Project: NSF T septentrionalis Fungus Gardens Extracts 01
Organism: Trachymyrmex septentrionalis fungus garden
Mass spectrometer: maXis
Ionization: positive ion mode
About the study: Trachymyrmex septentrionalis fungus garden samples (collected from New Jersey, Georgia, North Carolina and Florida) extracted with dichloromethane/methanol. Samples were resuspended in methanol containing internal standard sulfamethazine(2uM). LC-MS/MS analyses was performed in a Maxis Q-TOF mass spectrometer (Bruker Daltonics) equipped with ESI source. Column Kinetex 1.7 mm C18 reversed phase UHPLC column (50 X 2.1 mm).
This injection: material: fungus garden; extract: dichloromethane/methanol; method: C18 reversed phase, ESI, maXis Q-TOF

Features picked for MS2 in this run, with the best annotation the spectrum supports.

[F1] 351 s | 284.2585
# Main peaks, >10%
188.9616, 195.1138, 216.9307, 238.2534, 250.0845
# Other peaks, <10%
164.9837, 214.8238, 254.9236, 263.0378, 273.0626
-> Ion formula C17H34NO2+; adduct and structure open. Confidence 0.94.
Fragment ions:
238.2534 = C16H32N+ loss of CH2O2

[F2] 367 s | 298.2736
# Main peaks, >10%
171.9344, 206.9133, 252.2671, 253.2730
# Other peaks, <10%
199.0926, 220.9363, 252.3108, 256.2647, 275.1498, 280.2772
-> Ion formula C18H36NO2+; adduct and structure open. Confidence 0.98.
Fragment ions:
252.2671 = C17H34N+ loss of CH2O2

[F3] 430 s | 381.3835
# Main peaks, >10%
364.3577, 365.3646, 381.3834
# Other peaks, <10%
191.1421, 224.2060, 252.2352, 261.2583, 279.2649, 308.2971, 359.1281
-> Likely formula C24H48N2O ([M+H]+, ion C24H49N2O+). Likely class: Fatty Acyls. Confidence 0.92.
Fragment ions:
191.1421 = C13H19O+ loss of C11H30N2
364.3577 = C24H46NO+ loss of NH3
381.3834 = C24H49N2O+ precursor

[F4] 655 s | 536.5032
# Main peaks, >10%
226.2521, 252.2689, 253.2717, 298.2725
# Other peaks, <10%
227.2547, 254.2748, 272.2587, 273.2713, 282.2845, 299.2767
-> Ion formula C34H66NO3+; adduct and structure open. Confidence 0.99.
Fragment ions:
226.2521 = C15H32N+
252.2689 = C17H34N+
272.2587 = C16H34NO2+
298.2725 = C18H36NO2+
Possible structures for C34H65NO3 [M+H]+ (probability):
2-(hexadecanoylamino)octadec-4-enoic acid, CCCCCCCCCCCCCC=CCC(NC(=O)CCCCCCCCCCCCCCC)C(=O)O (28%)
N-[(1E,3E)-1,2-dihydroxyoctadeca-1,3-dienyl]hexadecanamide, CCCCCCCCCCCCCCC=CC(O)=C(O)NC(=O)CCCCCCCCCCCCCCC (4%)
CCCCCCCCC=CCCCCCCCC(=O)NC(CCCCCCCCCCCCCC)C(=O)O (in silico) (3%)
not listed (65%)

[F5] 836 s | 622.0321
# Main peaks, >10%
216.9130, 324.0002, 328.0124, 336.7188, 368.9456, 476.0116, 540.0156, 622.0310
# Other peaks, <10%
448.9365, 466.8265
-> Level 4: C22H17BrFN7O9 | [M+H]+.
